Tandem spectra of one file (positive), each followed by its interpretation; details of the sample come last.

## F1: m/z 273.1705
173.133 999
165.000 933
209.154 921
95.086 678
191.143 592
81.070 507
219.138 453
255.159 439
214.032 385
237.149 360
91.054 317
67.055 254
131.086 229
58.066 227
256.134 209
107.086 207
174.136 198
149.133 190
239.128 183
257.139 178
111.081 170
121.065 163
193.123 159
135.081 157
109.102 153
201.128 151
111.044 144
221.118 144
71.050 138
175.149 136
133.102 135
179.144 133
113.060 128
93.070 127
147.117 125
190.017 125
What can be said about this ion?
C14H25O5+; most likely C14H24O5 as [M+H]+. No structure assigned. It comes off at 3.0 min.
Peaks:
  67.055 C5H7+
  71.050 C4H7O+
  81.070 C6H9+
  91.054 C7H7+
  93.070 C7H9+
  95.086 C7H11+
  107.086 C8H11+
  109.102 C8H13+
  111.044 C6H7O2+
  111.081 C7H11O+
  113.060 C6H9O2+
  121.065 C8H9O+
  131.086 C10H11+
  133.102 C10H13+
  135.081 C9H11O+
  147.117 C11H15+
  149.133 C11H17+
  173.133 C13H17+
  175.149 C13H19+ (loss of CH6O5)
  179.144 C12H19O+ (loss of C2H6O4)
  191.143 C13H19O+ (loss of CH6O4)
  193.123 C12H17O2+ (loss of C2H8O3)
  201.128 C14H17O+ (loss of H8O4)
  209.154 C13H21O2+ (loss of CH2O2 + H2O)
  219.138 C14H19O2+ (loss of 3 H2O)
  221.118 C13H17O3+ (loss of CH8O2)
  237.149 C14H21O3+ (loss of 2 H2O)
  239.128 C13H19O4+ (loss of CH6O)
  255.159 C14H23O4+ (loss of H2O)
  257.139 C13H21O5+ (loss of CH4)

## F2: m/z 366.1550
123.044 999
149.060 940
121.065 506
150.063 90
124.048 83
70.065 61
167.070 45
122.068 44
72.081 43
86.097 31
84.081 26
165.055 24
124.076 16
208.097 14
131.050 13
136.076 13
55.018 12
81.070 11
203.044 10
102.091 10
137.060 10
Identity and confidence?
C18H24NO7+; most likely C18H20O7 as [M+NH4]+. No structure assigned. It comes off at 3.0 min.
Peaks:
  121.065 C8H9O+
  123.044 C7H7O2+
  149.060 C9H9O2+
  167.070 C9H11O3+

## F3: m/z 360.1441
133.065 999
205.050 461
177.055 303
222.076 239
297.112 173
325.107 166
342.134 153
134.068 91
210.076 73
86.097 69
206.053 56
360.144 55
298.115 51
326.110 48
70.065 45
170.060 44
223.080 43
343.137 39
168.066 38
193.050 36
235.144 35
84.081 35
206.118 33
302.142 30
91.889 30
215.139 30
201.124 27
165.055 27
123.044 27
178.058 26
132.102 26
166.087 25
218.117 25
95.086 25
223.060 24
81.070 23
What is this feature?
The ion is C19H22NO6+. It comes off at 3.0 min.
Peaks:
  133.065 C9H9O+
  170.060 C11H8NO+
  177.055 C10H9O3+
  205.050 C11H9O4+
  210.076 C10H12NO4+
  222.076 C11H12NO4+
  297.112 C18H17O4+ (loss of CH5NO2)
  325.107 C19H17O5+ (loss of H2O + NH3)
  342.134 C19H20NO5+ (loss of H2O)
  360.144 C19H22NO6+ precursor

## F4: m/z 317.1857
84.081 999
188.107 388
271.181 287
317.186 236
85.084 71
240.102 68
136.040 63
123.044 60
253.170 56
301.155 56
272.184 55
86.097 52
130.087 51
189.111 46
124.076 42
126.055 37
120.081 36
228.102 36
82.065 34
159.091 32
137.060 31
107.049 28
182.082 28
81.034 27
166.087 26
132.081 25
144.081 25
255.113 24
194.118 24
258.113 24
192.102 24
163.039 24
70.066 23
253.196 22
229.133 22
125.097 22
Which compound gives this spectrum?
Formula only (level 4): C18H24N2O3, [M+H]+. It comes off at 3.1 min.
Peaks:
  84.081 C5H10N+
  86.097 C5H12N+
  123.044 C7H7O2+
  124.076 C7H10NO+
  130.087 C6H12NO2+
  136.040 C7H6NO2+
  188.107 C12H14NO+
  240.102 C15H14NO2+ (loss of C3H11NO)
  253.170 C17H21N2+ (loss of CH2O2 + H2O)
  271.181 C17H23N2O+ (loss of CH2O2)
  301.155 C17H21N2O3+ (loss of CH4)
  317.186 C18H25N2O3+ precursor

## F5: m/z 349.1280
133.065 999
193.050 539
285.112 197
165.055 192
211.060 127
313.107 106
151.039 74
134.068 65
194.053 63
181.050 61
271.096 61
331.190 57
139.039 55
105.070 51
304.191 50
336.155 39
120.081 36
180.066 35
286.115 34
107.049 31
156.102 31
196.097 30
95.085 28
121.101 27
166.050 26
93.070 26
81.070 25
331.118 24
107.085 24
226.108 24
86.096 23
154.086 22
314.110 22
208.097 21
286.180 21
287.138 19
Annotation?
C18H21O7+; most likely C18H20O7 as [M+H]+. No structure assigned. It comes off at 3.1 min.
Peaks:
  105.070 C8H9+
  133.065 C9H9O+
  139.039 C7H7O3+
  151.039 C8H7O3+
  165.055 C9H9O3+
  181.050 C9H9O4+
  193.050 C10H9O4+
  211.060 C10H11O5+
  285.112 C17H17O4+ (loss of CH2O2 + H2O)
  313.107 C18H17O5+ (loss of 2 H2O)

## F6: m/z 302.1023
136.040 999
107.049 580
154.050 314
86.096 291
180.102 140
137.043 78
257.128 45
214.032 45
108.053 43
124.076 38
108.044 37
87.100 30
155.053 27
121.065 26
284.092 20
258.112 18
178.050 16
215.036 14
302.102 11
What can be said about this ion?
C16H16NO5+; most likely C16H15NO5 as [M+H]+. No structure assigned. It comes off at 3.1 min.
Peaks:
  107.049 C7H7O+
  136.040 C7H6NO2+
  154.050 C7H8NO3+
  302.102 C16H16NO5+ precursor

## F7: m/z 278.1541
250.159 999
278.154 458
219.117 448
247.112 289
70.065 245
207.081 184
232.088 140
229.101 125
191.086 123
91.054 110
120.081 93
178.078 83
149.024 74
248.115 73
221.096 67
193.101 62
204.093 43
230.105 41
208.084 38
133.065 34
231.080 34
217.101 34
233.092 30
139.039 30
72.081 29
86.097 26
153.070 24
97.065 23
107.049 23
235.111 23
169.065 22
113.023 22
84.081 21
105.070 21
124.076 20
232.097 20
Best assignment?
The ion is C19H20NO+. It comes off at 3.1 min.
Peaks:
  70.065 C4H8N+
  91.054 C7H7+
  120.081 C8H10N+
  191.086 C15H11+ (loss of C4H9NO)
  193.101 C15H13+ (loss of C4H7NO)
  207.081 C15H11O+ (loss of C4H9N)
  219.117 C17H15+ (loss of C2H5NO)
  221.096 C16H13O+ (loss of C3H7N)
  229.101 C18H13+ (loss of CH7NO)
  232.088 C17H12O+•
  247.112 C18H15O+ (loss of CH5N)
  250.159 C18H20N+ (loss of CO)
  278.154 C19H20NO+ precursor

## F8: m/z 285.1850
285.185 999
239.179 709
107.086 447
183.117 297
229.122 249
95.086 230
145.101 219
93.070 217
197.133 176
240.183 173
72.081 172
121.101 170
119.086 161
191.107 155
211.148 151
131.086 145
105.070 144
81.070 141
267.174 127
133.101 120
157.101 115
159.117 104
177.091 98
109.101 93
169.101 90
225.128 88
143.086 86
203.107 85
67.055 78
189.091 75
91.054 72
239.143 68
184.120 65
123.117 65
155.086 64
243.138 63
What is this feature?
The ion is C19H25O2+. It comes off at 3.1 min.
Peaks:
  67.055 C5H7+
  81.070 C6H9+
  91.054 C7H7+
  93.070 C7H9+
  95.086 C7H11+
  105.070 C8H9+
  107.086 C8H11+
  109.101 C8H13+
  119.086 C9H11+
  121.101 C9H13+
  123.117 C9H15+
  131.086 C10H11+
  133.101 C10H13+
  143.086 C11H11+
  145.101 C11H13+
  155.086 C12H11+
  157.101 C12H13+
  159.117 C12H15+
  169.101 C13H13+
  177.091 C11H13O2+
  183.117 C14H15+
  189.091 C12H13O2+ (loss of C7H12)
  191.107 C12H15O2+ (loss of C7H10)
  197.133 C15H17+ (loss of C4H8O2)
  203.107 C13H15O2+ (loss of C6H10)
  211.148 C16H19+ (loss of C3H6O2)
  225.128 C16H17O+ (loss of C3H8O)
  229.122 C15H17O2+ (loss of C4H8)
  239.143 C17H19O+ (loss of C2H6O)
  239.179 C18H23+ (loss of CH2O2)
  243.138 C16H19O2+ (loss of C3H6)
  267.174 C19H23O+ (loss of H2O)
  285.185 C19H25O2+ precursor

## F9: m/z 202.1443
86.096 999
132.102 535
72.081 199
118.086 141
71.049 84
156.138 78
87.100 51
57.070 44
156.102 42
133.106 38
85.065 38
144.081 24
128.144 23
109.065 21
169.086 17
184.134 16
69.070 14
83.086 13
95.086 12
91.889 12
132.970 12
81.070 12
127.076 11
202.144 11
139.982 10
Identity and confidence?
C10H20NO3+; most likely C10H19NO3 as [M+H]+. No structure assigned. Class: Carboxylic acids and derivatives. It comes off at 3.1 min.
Peaks:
  57.070 C4H9+
  71.049 C4H7O+
  72.081 C4H10N+
  86.096 C5H12N+
  118.086 C5H12NO2+ (loss of C5H8O)
  132.102 C6H14NO2+ (loss of C4H6O)
  156.102 C8H14NO2+ (loss of C2H6O)
  156.138 C9H18NO+ (loss of CH2O2)
  202.144 C10H20NO3+ precursor

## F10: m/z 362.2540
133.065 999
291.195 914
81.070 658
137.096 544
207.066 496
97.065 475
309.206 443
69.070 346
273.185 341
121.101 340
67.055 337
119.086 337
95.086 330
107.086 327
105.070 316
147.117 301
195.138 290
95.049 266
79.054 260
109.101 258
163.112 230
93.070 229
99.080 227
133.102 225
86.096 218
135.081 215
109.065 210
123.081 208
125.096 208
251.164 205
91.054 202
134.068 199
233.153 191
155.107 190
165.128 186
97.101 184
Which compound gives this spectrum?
The ion is C18H36NO6+. It comes off at 3.1 min.
Peaks:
  67.055 C5H7+
  69.070 C5H9+
  79.054 C6H7+
  81.070 C6H9+
  91.054 C7H7+
  93.070 C7H9+
  95.049 C6H7O+
  95.086 C7H11+
  97.065 C6H9O+
  97.101 C7H13+
  99.080 C6H11O+
  105.070 C8H9+
  107.086 C8H11+
  109.065 C7H9O+
  109.101 C8H13+
  119.086 C9H11+
  121.101 C9H13+
  123.081 C8H11O+
  125.096 C8H13O+
  133.065 C9H9O+
  133.102 C10H13+
  135.081 C9H11O+
  137.096 C9H13O+
  147.117 C11H15+
  155.107 C9H15O2+
  163.112 C11H15O+
  165.128 C11H17O+
  195.138 C12H19O2+
  233.153 C15H21O2+
  251.164 C15H23O3+
  273.185 C18H25O2+ (loss of H11NO4)
  291.195 C18H27O3+ (loss of H9NO3)
  309.206 C18H29O4+ (loss of 2 H2O + NH3)

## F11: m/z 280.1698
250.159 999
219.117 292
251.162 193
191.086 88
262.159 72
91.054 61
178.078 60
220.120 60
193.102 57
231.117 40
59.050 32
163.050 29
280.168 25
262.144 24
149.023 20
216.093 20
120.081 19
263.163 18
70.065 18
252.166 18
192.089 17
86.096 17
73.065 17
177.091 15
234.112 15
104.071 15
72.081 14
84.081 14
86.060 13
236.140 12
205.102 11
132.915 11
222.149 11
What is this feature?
C19H22NO+; most likely C19H21NO as [M+H]+. No structure assigned. It comes off at 3.2 min.
Peaks:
  91.054 C7H7+
  191.086 C15H11+ (loss of C4H11NO)
  193.102 C15H13+ (loss of C4H9NO)
  219.117 C17H15+ (loss of C2H7NO)
  231.117 C18H15+ (loss of CH7NO)
  250.159 C18H20N+ (loss of CH2O)
  262.159 C19H20N+ (loss of H2O)
  280.168 C19H22NO+ precursor

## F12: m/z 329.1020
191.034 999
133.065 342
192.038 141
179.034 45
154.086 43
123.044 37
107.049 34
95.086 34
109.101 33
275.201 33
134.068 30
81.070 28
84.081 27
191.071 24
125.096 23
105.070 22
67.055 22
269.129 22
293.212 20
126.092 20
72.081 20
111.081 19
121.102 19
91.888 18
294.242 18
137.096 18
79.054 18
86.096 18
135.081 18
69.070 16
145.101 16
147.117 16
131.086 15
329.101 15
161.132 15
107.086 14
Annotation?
C18H17O6+; most likely C18H16O6 as [M+H]+. No structure assigned. It comes off at 3.2 min.
Peaks:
  133.065 C9H9O+
  179.034 C9H7O4+
  191.034 C10H7O4+
  329.101 C18H17O6+ precursor

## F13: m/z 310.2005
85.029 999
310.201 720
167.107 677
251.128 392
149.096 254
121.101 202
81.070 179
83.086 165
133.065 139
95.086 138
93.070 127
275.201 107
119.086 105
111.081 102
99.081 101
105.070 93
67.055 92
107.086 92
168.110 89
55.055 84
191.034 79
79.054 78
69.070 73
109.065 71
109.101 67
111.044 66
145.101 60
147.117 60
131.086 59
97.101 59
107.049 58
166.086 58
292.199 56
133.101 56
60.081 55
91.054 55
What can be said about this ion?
Lipid: CAR 10:3 (C17H27NO4, [M+H]+). Double-bond position and branching are not determined. It comes off at 3.3 min.
Peaks:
  55.055 C4H7+
  60.081 C3H10N+
  67.055 C5H7+
  69.070 C5H9+
  79.054 C6H7+
  81.070 C6H9+
  83.086 C6H11+
  85.029 C4H5O2+
  91.054 C7H7+
  93.070 C7H9+
  95.086 C7H11+
  97.101 C7H13+
  99.081 C6H11O+
  105.070 C8H9+
  107.049 C7H7O+
  107.086 C8H11+
  109.065 C7H9O+
  109.101 C8H13+
  111.044 C6H7O2+
  111.081 C7H11O+
  119.086 C9H11+
  121.101 C9H13+
  131.086 C10H11+
  133.065 C9H9O+
  133.101 C10H13+
  145.101 C11H13+
  147.117 C11H15+
  149.096 C10H13O+
  166.086 C9H12NO2+
  167.107 C10H15O2+
  251.128 C14H19O4+ (loss of C3H9N)
  310.201 C17H28NO4+ precursor

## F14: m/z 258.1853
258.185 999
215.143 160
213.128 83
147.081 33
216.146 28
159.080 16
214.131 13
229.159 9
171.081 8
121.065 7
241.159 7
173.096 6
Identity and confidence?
The ion is C17H24NO+. Class: Morphinans. It comes off at 3.3 min.
Peaks:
  121.065 C8H9O+
  147.081 C10H11O+
  159.080 C11H11O+ (loss of C6H13N)
  171.081 C12H11O+ (loss of C5H13N)
  213.128 C15H17O+ (loss of C2H7N)
  215.143 C15H19O+ (loss of C2H5N)
  229.159 C16H21O+ (loss of CH3N)
  241.159 C17H21O+ (loss of NH3)
  258.185 C17H24NO+ precursor

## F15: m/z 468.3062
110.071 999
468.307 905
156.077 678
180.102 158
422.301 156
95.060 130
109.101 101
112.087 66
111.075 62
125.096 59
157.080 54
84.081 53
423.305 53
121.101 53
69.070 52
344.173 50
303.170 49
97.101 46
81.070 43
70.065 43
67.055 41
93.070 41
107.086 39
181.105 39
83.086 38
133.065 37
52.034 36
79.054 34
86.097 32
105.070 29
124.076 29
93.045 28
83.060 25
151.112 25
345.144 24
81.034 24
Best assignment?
C24H42N3O6+; most likely C24H41N3O6 as [M+H]+. No structure assigned. It comes off at 3.3 min.
Peaks:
  67.055 C5H7+
  69.070 C5H9+
  70.065 C4H8N+
  81.070 C6H9+
  84.081 C5H10N+
  93.070 C7H9+
  95.060 C5H7N2+
  97.101 C7H13+
  109.101 C8H13+
  110.071 C5H8N3+
  112.087 C5H10N3+
  121.101 C9H13+
  125.096 C8H13O+
  156.077 C6H10N3O2+
  180.102 C10H14NO2+
  422.301 C23H40N3O4+ (loss of CH2O2)
  468.307 C24H42N3O6+ precursor

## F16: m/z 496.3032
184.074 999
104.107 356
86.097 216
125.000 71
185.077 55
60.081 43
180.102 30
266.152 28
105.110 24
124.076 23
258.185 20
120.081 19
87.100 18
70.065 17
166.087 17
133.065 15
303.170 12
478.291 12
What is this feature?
[M+H]+ of PC 15:0, C23H46NO8P. It comes off at 3.3 min.
Peaks:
  60.081 C3H10N+
  86.097 C5H12N+
  104.107 C5H14NO+
  125.000 C2H6O4P+
  184.074 C5H15NO4P+

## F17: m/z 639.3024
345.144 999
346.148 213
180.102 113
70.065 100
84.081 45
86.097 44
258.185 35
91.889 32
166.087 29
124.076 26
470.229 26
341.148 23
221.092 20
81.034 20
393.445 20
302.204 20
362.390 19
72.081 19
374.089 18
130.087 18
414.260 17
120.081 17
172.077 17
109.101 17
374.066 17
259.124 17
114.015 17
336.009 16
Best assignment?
Unknown. It comes off at 3.3 min.

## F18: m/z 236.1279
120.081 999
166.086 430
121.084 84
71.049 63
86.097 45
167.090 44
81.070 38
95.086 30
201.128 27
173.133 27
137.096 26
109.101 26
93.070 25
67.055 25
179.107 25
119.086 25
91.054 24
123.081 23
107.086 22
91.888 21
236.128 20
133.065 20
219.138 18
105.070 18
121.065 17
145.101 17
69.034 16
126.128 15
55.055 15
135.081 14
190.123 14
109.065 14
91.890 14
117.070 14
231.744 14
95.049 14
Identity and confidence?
[M+H]+ of Phe-C4:0 (C13H17NO3); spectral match. CCCC(=O)NC(Cc1ccccc1)C(=O)O. It comes off at 3.3 min.
Peaks:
  67.055 C5H7+
  71.049 C4H7O+ (*C(=O)CCC)
  81.070 C6H9+
  91.054 C7H7+ benzyl/tropylium
  93.070 C7H9+ (*Cc1ccccc1)
  95.086 C7H11+
  105.070 C8H9+
  107.086 C8H11+
  109.065 C7H9O+
  109.101 C8H13+
  117.070 C9H9+
  119.086 C9H11+
  120.081 C8H10N+ phenylalanine immonium
  121.065 C8H9O+
  123.081 C8H11O+
  135.081 C9H11O+
  145.101 C11H13+ (loss of C2H5NO3)
  166.086 C9H12NO2+ (*NC(Cc1ccccc1)C(=O)O)
  190.123 C12H16NO+ (loss of CH2O2)
  236.128 C13H18NO3+ precursor

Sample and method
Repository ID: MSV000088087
